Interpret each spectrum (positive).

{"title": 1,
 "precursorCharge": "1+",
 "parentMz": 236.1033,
 "peaks": [[236.1046, 100, "C11H14N3O3+ (precursor)"], [219.1020, 26, "C11H13N3O2+•"], [178.0628, 24, "C10H10O3+•"], [97.0888, 15], [177.0550, 2, "C10H9O3+ loss of CH5N3"], [150.0315, 2], [128.9536, 1], [190.0628, 1], [114.0915, 1], [218.0941, 1], [194.0576, 1]]}
Assignment: Ion C11H14N3O3+; neutral C11H13N3O3, RDBE 7; structure open. Elutes at 3.3 min.

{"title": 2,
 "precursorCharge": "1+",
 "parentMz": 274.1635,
 "peaks": [[193.1221, 100, "C12H17O2+ loss of CH7NO3"], [239.1275, 91, "C13H19O4+ loss of H2O + NH3"], [113.0598, 91, "C6H9O2+"], [221.1169, 78, "C13H17O3+ loss of 2 H2O + NH3"], [211.1327, 57, "C12H19O3+ loss of CH5NO2"], [111.0805, 53, "C7H11O+"], [101.0599, 34, "C5H9O2+"], [111.0442, 32, "C6H7O2+"], [175.1115, 19, "C12H15O+ loss of CH9NO4"], [169.1219, 15, "C10H17O2+"], [203.1061, 15, "C13H15O2+ loss of H9NO3"], [147.1168, 15, "C11H15+"], [109.0649, 14, "C7H9O+"], [151.1115, 14, "C10H15O+"], [123.1168, 10, "C9H15+"], [196.1126, 8], [165.1279, 8, "C11H17O+"], [183.1379, 8, "C11H19O2+ loss of C2H5NO3"]]}
Assignment: Ion C13H24NO5+, likely [M+NH4]+ of C13H20O5; structure open. Elutes at 4.1 min.
Possible structures for C13H20O5 [M+NH4]+ (probability): CC1CC(C)(C2OC(=O)C(C)C(O)C2C)OC1=O (37%); CC(=O)C1(C)CC2(O)CC(C)(C(C)=O)OC2(C)O1 (8%); other (55%)

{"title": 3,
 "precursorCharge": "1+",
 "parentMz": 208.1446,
 "peaks": [[208.1442, 100, "C11H18N3O+ (precursor)"], [125.0710, 11, "C6H9N2O+ loss of C5H9N"], [191.1179, 2, "C11H15N2O+ loss of NH3"], [151.0755, 2], [149.0961, 1, "C10H13O+ loss of CH5N3"], [190.1333, 1, "C11H16N3+ loss of H2O"], [150.0999, 1], [135.0808, 1, "C9H11O+ loss of C2H7N3"], [152.0790, 1], [123.0798, 1, "C8H11O+ loss of C3H7N3"], [136.0839, 1], [124.0875, 1, "C6H10N3+ loss of C5H8O"], [107.0599, 1, "C6H7N2+"], [162.0994, 1]]}
Assignment: Ion C11H18N3O+, likely [M+H]+ of C11H17N3O; structure open. Elutes at 8.1 min.

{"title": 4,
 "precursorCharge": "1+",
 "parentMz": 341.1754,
 "peaks": [[219.1016, 100, "C13H15O3+"], [191.1067, 97, "C12H15O2+"], [177.0910, 61, "C11H13O2+"], [149.0598, 40, "C9H9O2+"], [323.1646, 6, "C21H23O3+ loss of H2O"], [324.9867, 5], [281.1539, 4], [163.0754, 4], [121.0284, 4], [209.0786, 3], [165.0907, 2], [147.0806, 2], [183.0631, 2]]}
Assignment: Ion formula C21H25O4+; adduct and structure open. Likely class: Organooxygen compounds. Elutes at 10.9 min.

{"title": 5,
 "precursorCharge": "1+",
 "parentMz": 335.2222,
 "peaks": [[317.2108, 100, "C20H29O3+ loss of H2O"], [149.0597, 64, "C9H9O2+"], [289.2162, 31, "C19H29O2+ loss of CH2O2"], [123.0805, 25, "C8H11O+"], [119.0854, 14, "C9H11+"], [153.1273, 11, "C10H17O+"], [123.1169, 9, "C9H15+"], [233.1511, 9], [109.1011, 8, "C8H13+"], [95.0856, 7, "C7H11+"], [279.1595, 6, "C16H23O4+ loss of C4H8"], [137.0960, 6, "C9H13O+"], [121.1016, 5, "C9H13+"], [303.2307, 5], [135.1168, 4, "C10H15+"], [305.1544, 4], [163.1114, 4, "C11H15O+"], [223.0958, 4, "C12H15O4+"]]}
Assignment: Best ion formula, uncertain: C20H31O4+. Elutes at 11.4 min.

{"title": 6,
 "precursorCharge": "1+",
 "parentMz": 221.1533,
 "peaks": [[221.1534, 100, "C14H21O2+ (precursor)"], [203.1431, 5, "C14H19O+ loss of H2O"], [165.0910, 3, "C10H13O2+ loss of C4H8"], [175.1118, 3, "C12H15O+ loss of C2H6O"], [147.0805, 3, "C10H11O+ loss of C4H10O"], [151.0755, 2, "C9H11O2+ loss of C5H10"], [165.0546, 2], [179.1067, 2, "C11H15O2+ loss of C3H6"], [193.1226, 1, "C12H17O2+ loss of C2H4"], [133.0650, 1, "C9H9O+ loss of C5H12O"], [161.0962, 1, "C11H13O+ loss of C3H8O"], [135.0805, 1, "C9H11O+ loss of C5H10O"], [203.1068, 1], [137.0600, 1, "C8H9O2+ loss of C6H12"], [107.0493, 1, "C7H7O+"]]}
Assignment: Ion formula C14H21O2+; adduct and structure open. Elutes at 13.3 min.

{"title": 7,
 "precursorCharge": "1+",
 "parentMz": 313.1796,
 "peaks": [[191.1068, 100, "C12H15O2+"], [135.0806, 84, "C9H11O+"], [163.1119, 46, "C11H15O+"], [107.0494, 30, "C7H7O+"], [163.0755, 13, "C10H11O2+"], [149.0598, 5, "C9H9O2+"]]}
Assignment: Ion formula C20H25O3+; adduct and structure open. Elutes at 14.0 min.

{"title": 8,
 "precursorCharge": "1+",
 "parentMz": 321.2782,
 "peaks": [[321.2787, 100, "C21H37O2+ (precursor)"], [137.0960, 21, "C9H13O+"], [303.2682, 12, "C21H35O+ loss of H2O"], [179.1430, 10, "C12H19O+"], [123.1168, 10, "C9H15+"], [139.1117, 9, "C9H15O+"], [109.1012, 9, "C8H13+"], [235.2054, 8, "C16H27O+ loss of C5H10O"], [121.1012, 7, "C9H13+"], [261.2211, 6, "C18H29O+ loss of C3H8O"], [193.1586, 6, "C13H21O+"], [149.1324, 6, "C11H17+"], [151.1117, 6, "C10H15O+"], [163.1480, 5, "C12H19+"], [177.1273, 5, "C12H17O+"], [95.0856, 5, "C7H11+"], [135.1168, 4, "C10H15+"], [151.1481, 4, "C11H19+"]]}
Assignment: Ion C21H37O2+, likely [M+H]+ of C21H36O2; structure open. Elutes at 15.4 min.

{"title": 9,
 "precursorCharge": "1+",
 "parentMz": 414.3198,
 "peaks": [[271.1541, 100, "C14H23O5+"], [165.0909, 52, "C10H13O2+"], [121.0647, 37, "C8H9O+"], [344.9766, 34], [285.1692, 32, "C15H25O5+"], [103.0755, 32, "C5H11O2+"], [133.0860, 24], [209.1172, 17, "C12H17O3+"], [342.2413, 15], [326.9670, 10], [111.0440, 10, "C6H7O2+"], [103.0392, 8, "C4H7O3+"], [277.2168, 7], [246.1863, 7], [324.1786, 5]]}
Assignment: Ion C23H44NO5+, likely [M+NH4]+ of C23H40O5; structure open. Elutes at 17.4 min.
Possible structures for C23H40O5 [M+NH4]+ (probability): CCCCCCC(C)(C)c1ccc(OCCOCCOCCOCCO)cc1 (18%); other (82%)

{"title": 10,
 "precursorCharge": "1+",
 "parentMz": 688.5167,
 "peaks": [[133.0859, 100, "C6H13O3+"], [177.1119, 30, "C8H17O4+"], [117.0910, 15, "C6H13O2+"], [97.1012, 5, "C7H13+"], [131.0700, 4, "C6H11O3+"], [257.2478, 4, "C16H33O2+"], [111.1167, 4], [169.1947, 3], [361.0255, 2], [221.1383, 2], [99.1170, 2], [113.1322, 2]]}
Assignment: Ion C34H74NO12+, likely [M+NH4]+ of C34H70O12; structure open. Likely class: Organooxygen compounds. Elutes at 17.5 min.
Possible structures for C34H70O12 [M+NH4]+ (probability): CCCCCCCCCCCCOCCOCCOCCOCCOCCOCCOCCOCCOCCOCCOCCO (51%); other (49%)

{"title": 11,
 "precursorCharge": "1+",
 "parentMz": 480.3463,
 "peaks": [[480.3448, 100, "C24H51NO6P+ (precursor)"], [104.1071, 27, "C5H14NO+"], [184.0733, 13, "C5H15NO4P+"], [240.0995, 10, "C8H19NO5P+"], [181.0259, 7, "C5H10O5P+"], [339.2896, 4], [124.9997, 2, "C2H6O4P+"], [109.1011, 1], [95.0859, 1], [123.1167, 1]]}
Assignment: LPC O-16:1, C24H50NO6P, [M+H]+ (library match). Double-bond position and branching are not determined. (ether lysophosphatidylcholine). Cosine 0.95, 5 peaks. Elutes at 21.3 min.

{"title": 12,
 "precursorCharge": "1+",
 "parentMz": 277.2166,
 "peaks": [[277.2164, 100, "C18H29O2+ (precursor)"], [165.0910, 20, "C10H13O2+"], [151.0755, 12, "C9H11O2+"], [147.0805, 8, "C10H11O+"], [175.1118, 6, "C12H15O+"], [135.0805, 5, "C9H11O+"], [137.0598, 3, "C8H9O2+"], [111.1170, 2, "C8H15+"], [149.0960, 2, "C10H13O+"], [161.0962, 2, "C11H13O+"], [119.0493, 1, "C8H7O+"], [137.1325, 1, "C10H17+"], [163.1118, 1, "C11H15O+"], [95.0857, 1, "C7H11+"], [146.1541, 1], [149.0597, 1, "C9H9O2+"], [109.1013, 1], [203.1427, 1]]}
Assignment: Ion C18H29O2+, likely [M+H]+ of C18H28O2; structure open. Elutes at 22.6 min.

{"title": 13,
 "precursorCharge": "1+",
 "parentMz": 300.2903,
 "peaks": [[283.2642, 100, "C18H35O2+ loss of NH3"], [282.3474, 23]]}
Assignment: Ion formula C18H38NO2+; adduct and structure open. Elutes at 28.2 min.

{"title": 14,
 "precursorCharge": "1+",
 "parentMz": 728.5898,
 "peaks": [[133.0860, 100], [177.1121, 27], [184.0732, 12, "C9H12O4+•"], [117.0912, 10, "C6H13O2+"], [97.1014, 8, "C7H13+"], [111.1170, 7, "C8H15+"], [131.0706, 5, "C6H11O3+"], [135.1016, 4], [125.1321, 3], [146.9812, 2], [221.1392, 2], [175.0968, 2]]}
Assignment: Ion C38H82NO11+, likely [M+NH4]+ of C38H78O11; structure open. Likely class: Organooxygen compounds. Elutes at 32.7 min.
Possible structures for C38H78O11 [M+NH4]+ (probability): CCCCCCCCCCCCCCCCCCOCCOCCOCCOCCOCCOCCOCCOCCOCCOCCO (61%); other (39%)

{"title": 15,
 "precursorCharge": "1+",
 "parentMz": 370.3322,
 "peaks": [[328.3211, 100, "C20H42NO2+ loss of C2H2O"], [97.1013, 86, "C7H13+"], [95.0857, 78, "C7H11+"], [109.1013, 68, "C8H13+"], [111.1170, 42, "C8H15+"], [123.1169, 39, "C9H15+"], [370.3369, 21], [137.1325, 16, "C10H17+"], [113.0962, 15, "C7H13O+"], [334.3109, 15, "C22H40NO+ loss of 2 H2O"], [127.1119, 15, "C8H15O+"], [99.0806, 14, "C6H11O+"], [141.1273, 14, "C9H17O+"], [352.3557, 13], [324.3260, 12, "C21H42NO+ loss of CH2O2"], [340.3582, 11], [151.1483, 9, "C11H19+"], [305.3207, 6]]}
Assignment: Ion C22H44NO3+, likely [M+H]+ of C22H43NO3; structure open. Elutes at 33.4 min.

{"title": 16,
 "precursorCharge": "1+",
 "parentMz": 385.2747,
 "peaks": [[385.2761, 100, "C25H37O3+ (precursor)"], [93.0700, 53, "C7H9+"], [91.0543, 49, "C7H7+"], [119.0856, 46, "C9H11+"], [95.0857, 39, "C7H11+"], [343.3399, 39], [323.3304, 36], [131.0855, 33, "C10H11+"], [105.0700, 33, "C8H9+"], [107.0855, 31, "C8H11+"], [324.3304, 28], [133.1013, 27, "C10H13+"], [117.0699, 27, "C9H9+"], [121.1012, 23, "C9H13+"], [145.1013, 22, "C11H13+"], [147.1169, 15, "C11H15+"], [109.1014, 14, "C8H13+"], [129.0698, 12, "C10H9+"]]}
Assignment: Ion formula C25H37O3+; adduct and structure open. Elutes at 35.8 min.

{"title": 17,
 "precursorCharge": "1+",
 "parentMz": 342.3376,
 "peaks": [[296.3313, 100, "C20H42N+ loss of CH2O2"], [311.2956, 69, "C20H39O2+ loss of CH5N"], [325.9878, 57], [324.3633, 53], [282.3161, 43, "C19H40N+ loss of C2H4O2"], [300.3271, 37, "C19H42NO+ loss of C2H2O"], [256.2639, 36, "C16H34NO+ loss of C5H10O"], [326.9845, 31], [312.3271, 30, "C20H42NO+ loss of CH2O"], [298.3116, 27, "C19H40NO+ loss of C2H4O"], [109.1012, 18, "C8H13+"], [95.0858, 16, "C7H11+"], [106.9055, 13], [97.1015, 12, "C7H13+"], [143.9204, 12], [142.0203, 11], [110.1054, 11], [178.1047, 10]]}
Assignment: Ion C21H44NO2+, likely [M+H]+ of C21H43NO2; structure open. Elutes at 39.8 min.
Possible structures for C21H43NO2 [M+H]+ (probability): CCCCCCCCCCCCCCCNC(CC(C)C)C(=O)O (14%); CCCCCCCCCCCCCCCNC(C(=O)O)C(C)CC (9%); other (77%)

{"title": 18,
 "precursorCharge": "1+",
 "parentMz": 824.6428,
 "peaks": [[255.2319, 100, "C16H31O2+"], [227.2006, 97, "C14H27O2+"], [184.0734, 3]]}
Assignment: Ion C44H90NO12+, likely [M+NH4]+ of C44H86O12; structure open. Likely class: Glycerolipids. Elutes at 44.5 min.
Possible structures for C44H86O12 [M+NH4]+ (probability): CCCCCCCCCCCCCC(=O)OCCOCCOCCOCCOCCOCCOCCOCCOCCOC(=O)CCCCCCCCCCC (in silico) (23%); other (77%)

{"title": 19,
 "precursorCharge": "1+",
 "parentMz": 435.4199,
 "peaks": [[109.1013, 100, "C8H13+"], [137.1325, 95, "C10H17+"], [123.1169, 90, "C9H15+"], [95.0857, 78, "C7H11+"], [97.1013, 41, "C7H13+"], [151.1481, 38, "C11H19+"], [113.0598, 35, "C6H9O2+"], [183.1379, 30, "C11H19O2+"], [111.1170, 29, "C8H15+"], [165.1638, 25, "C12H21+"], [165.1274, 21, "C11H17O+"], [179.1794, 20, "C13H23+"], [137.0961, 20, "C9H13O+"], [98.9844, 19], [179.1429, 19, "C12H19O+"], [141.0911, 18, "C8H13O2+"], [121.1012, 17, "C9H13+"], [207.1743, 14, "C14H23O+"]]}
Assignment: Ion formula C29H55O2+; adduct and structure open. Elutes at 51.9 min.

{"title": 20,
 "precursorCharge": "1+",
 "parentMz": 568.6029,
 "peaks": [[568.6025, 100, "C37H78NO2+ (precursor)"], [550.5928, 6, "C37H76NO+ loss of H2O"], [296.3313, 4, "C20H42N+"], [312.3265, 4, "C20H42NO+"], [551.5961, 1], [300.3261, 1, "C19H42NO+"], [297.3348, 1], [532.5820, 1, "C37H74N+ loss of 2 H2O"]]}
Assignment: Ion C37H78NO2+, likely [M+H]+ of C37H77NO2; structure open. Elutes at 57.5 min.
Possible structures for C37H77NO2 [M+H]+ (probability): 1-[2-hydroxyoctadecyl(methyl)amino]octadecan-2-ol, CCCCCCCCCCCCCCCCC(O)CN(C)CC(O)CCCCCCCCCCCCCCCC (34%); CCCCCCCCCCCCCCCCCC[N+](C)([O-])CC(O)CCCCCCCCCCCCCCCC (in silico) (6%); other (60%)

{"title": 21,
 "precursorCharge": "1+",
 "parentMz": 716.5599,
 "peaks": [[339.2895, 100, "C21H39O3+"], [325.2737, 24, "C20H37O3+"], [378.2769, 16], [280.2998, 10, "C19H38N+"], [184.0733, 7, "C5H15NO4P+"], [121.1012, 6, "C9H13+"], [95.0857, 5, "C7H11+"], [135.1168, 5, "C10H15+"], [109.1012, 4, "C8H13+"], [97.1013, 4], [265.2525, 4], [392.2924, 3], [149.1324, 3], [353.3047, 3], [247.2418, 3], [111.1170, 2], [294.3158, 2]]}
Assignment: Ion C40H79NO7P+, likely [M+H]+ of C40H78NO7P; structure open. Likely class: Glycerophospholipids. Elutes at 59.4 min.

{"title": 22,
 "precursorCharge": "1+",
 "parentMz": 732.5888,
 "peaks": [[184.0733, 100, "C5H15NO4P+"], [340.2930, 27], [339.2896, 17, "C21H39O3+"], [341.2955, 16], [393.2960, 4], [392.2926, 3], [394.2987, 3]]}
Assignment: [M+H]+ of PC O-33:1, C41H82NO7P (rule-based lipid annotation). Sum composition; the individual chains are not resolved. Elutes at 60.8 min.

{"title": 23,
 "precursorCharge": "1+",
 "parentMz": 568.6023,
 "peaks": [[568.6024, 100, "C37H78NO2+ (precursor)"], [296.3314, 11, "C20H42N+"], [300.3262, 9, "C19H42NO+"], [550.5926, 4, "C37H76NO+ loss of H2O"], [312.3264, 3, "C20H42NO+"], [268.2719, 2], [267.2685, 2, "C18H35O+"], [298.3109, 1, "C19H40NO+"], [297.3345, 1], [97.1014, 1, "C7H13+"], [551.5947, 1], [282.3159, 1, "C19H40N+"]]}
Assignment: Ion C37H78NO2+, likely [M+H]+ of C37H77NO2; structure open. Elutes at 61.9 min.

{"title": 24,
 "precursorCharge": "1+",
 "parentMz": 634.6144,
 "peaks": [[95.0857, 100, "C7H11+"], [264.2684, 81, "C18H34N+"], [109.1011, 81, "C8H13+"], [616.6076, 79, "C41H78NO2+ loss of H2O"], [368.3895, 78, "C24H50NO+"], [265.2717, 71], [123.1167, 67, "C9H15+"], [97.1013, 61, "C7H13+"], [133.0860, 58], [291.2311, 45, "C19H31O2+"], [250.2519, 42, "C17H32N+"], [111.1170, 37, "C8H15+"], [284.2952, 35, "C18H38NO+"], [137.1325, 33, "C10H17+"], [588.6116, 32, "C40H78NO+ loss of CH2O2"], [340.3571, 31, "C22H46NO+"], [121.1011, 26, "C9H13+"], [247.2045, 25, "C17H27O+"]]}
Assignment: Level 3: Cer 41:2;O2 | C41H79NO3 | [M+H]+. Only the total of carbons and double bonds is known. Elutes at 62.6 min.

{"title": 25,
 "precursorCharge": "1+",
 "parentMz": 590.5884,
 "peaks": [[250.2529, 100, "C17H32N+"], [264.2687, 27, "C18H34N+"], [268.2634, 21, "C17H34NO+"], [236.2373, 15, "C16H30N+"], [238.2529, 13, "C16H32N+"], [282.2794, 5, "C18H36NO+"], [590.5869, 4, "C39H76NO2+ (precursor)"], [252.2686, 3], [254.2479, 3], [340.3574, 3], [572.5781, 2]]}
Assignment: Ion formula C39H76NO2+; adduct and structure open. Likely class: Sphingolipids. Elutes at 62.7 min.

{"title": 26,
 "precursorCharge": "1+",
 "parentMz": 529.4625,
 "peaks": [[165.0548, 100, "C9H9O3+"], [221.1174, 68, "C13H17O3+"], [259.1697, 46, "C17H23O2+"], [147.0443, 25, "C9H7O2+"], [203.1069, 22, "C13H15O2+"], [175.1119, 5, "C12H15O+"], [277.1802, 2], [485.4551, 2]]}
Assignment: Ion formula C35H61O3+; adduct and structure open. Likely class: Fatty Acyls. Elutes at 62.8 min.

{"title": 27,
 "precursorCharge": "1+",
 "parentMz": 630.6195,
 "peaks": [[264.2689, 100, "C18H34N+"], [282.2794, 21, "C18H36NO+"], [252.2688, 11, "C17H34N+"], [630.6191, 9, "C42H80NO2+ (precursor)"], [612.6084, 5, "C42H78NO+ loss of H2O"], [600.6083, 2]]}
Assignment: Ion formula C42H80NO2+; adduct and structure open. Likely class: Sphingolipids. Elutes at 63.4 min.

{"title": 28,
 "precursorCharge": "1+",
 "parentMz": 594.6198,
 "peaks": [[267.2686, 100, "C18H35O+"], [295.3000, 97, "C20H39O+"], [323.3313, 51, "C22H43O+"], [239.2373, 49, "C16H31O+"], [576.6066, 7, "C39H78NO+ loss of H2O"], [311.3143, 7], [310.3099, 7, "C20H40NO+"], [300.3264, 4, "C19H42NO+"], [328.3626, 3], [109.1015, 3], [95.0858, 3], [327.3377, 3], [272.2953, 2], [356.3895, 2], [130.0865, 2], [123.1170, 2], [97.1014, 2]]}
Assignment: Formula only (level 4): C39H79NO2, [M+H]+. Elutes at 65.2 min.

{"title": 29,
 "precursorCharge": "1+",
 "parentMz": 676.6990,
 "peaks": [[676.6978, 100, "C45H90NO2+ (precursor)"], [658.6885, 26, "C45H88NO+ loss of H2O"], [109.1013, 8, "C8H13+"], [123.1170, 7, "C9H15+"], [95.0856, 6, "C7H11+"], [97.1014, 6, "C7H13+"], [111.1169, 6, "C8H15+"], [137.1324, 4, "C10H17+"], [648.7020, 4, "C44H90NO+ loss of CO"], [184.0736, 3], [125.1323, 3, "C9H17+"], [410.4005, 3, "C26H52NO2+"], [354.3742, 3, "C23H48NO+"], [151.1480, 2, "C11H19+"], [279.2894, 2], [640.6867, 2], [149.1322, 2, "C11H17+"], [352.3591, 2, "C23H46NO+"]]}
Assignment: Level 4: C45H90NO2+. Elutes at 67.4 min.

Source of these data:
Organism or sample type: Homo sapiens
MS platform: LTQ Orbitrap Velos
Preparation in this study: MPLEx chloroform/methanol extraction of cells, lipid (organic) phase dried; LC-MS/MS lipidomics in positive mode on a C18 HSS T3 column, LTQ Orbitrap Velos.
Sample metadata: method: lipidomics LC-MS/MS, HSST3 column, positive mode; treatment: mock infection (control); material: primary lung fibroblasts; time: 12 h
Title: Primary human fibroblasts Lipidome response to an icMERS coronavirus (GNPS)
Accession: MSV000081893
